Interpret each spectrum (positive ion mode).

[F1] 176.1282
176.128 (27) C8H18NO3+ (precursor),
159.076 (12),
140.107 (14) C8H14NO+ loss of 2 H2O,
140.006 (7),
130.050 (13),
125.003 (14),
112.112 (8) C7H14N+ loss of CH2O2 + H2O,
112.040 (8),
102.055 (100) C4H8NO2+ loss of C4H10O,
101.060 (8) C5H9O2+ loss of C3H9NO,
70.066 (18) C4H8N+,
58.066 (10) C3H8N+,
56.050 (73) C3H6N+,
55.055 (10) C4H7+
Call: C8H18NO3+; most likely C8H17NO3 as [M+H]+. No structure assigned. Eluted at 1.3 min.

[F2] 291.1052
291.105 (100) C10H20NaO8+ (precursor),
199.058 (79) C7H12NaO5+ loss of C3H8O3,
115.037 (17) C3H8NaO3+,
88.108 (3),
68.046 (7),
68.042 (4)
Call: The ion is C10H20NaO8+. Likely class: Glycerolipids. Eluted at 1.8 min.
Ranked candidates for C10H20O8 [M+Na]+: 22% COC1C(O)C(CO)OC(OCC(O)CO)C1O; 11% CC1(OCC(O)CO)OC(CO)C(O)C(O)C1O; 7% COC1C(CO)OC(OCC(O)CO)C(O)C1O; 4% CC1(O)C(O)C(CO)OC(OCC(O)CO)C1O; 56% not listed

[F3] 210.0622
170.020 (3),
169.036 (100) C5H5N4O3+ loss of C2H3N,
167.042 (2),
152.010 (3),
141.041 (13) C4H5N4O2+ loss of C3H3NO,
126.030 (10) C4H4N3O2+ loss of C3H4N2O,
70.041 (3),
55.055 (4),
55.030 (2)
Call: Ion formula probably C7H8N5O3+. Eluted at 1.2 min.

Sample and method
Source: Mus musculus
Instrument: Q Exactive
Preparation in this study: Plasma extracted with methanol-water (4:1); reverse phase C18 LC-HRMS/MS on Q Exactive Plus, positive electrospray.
This injection: treatment: control diet; strain: C57Bl/6j; material: blood plasma; method: C18 positive, Q Exactive Plus; extract: methanol-water (4:1); health: healthy
Data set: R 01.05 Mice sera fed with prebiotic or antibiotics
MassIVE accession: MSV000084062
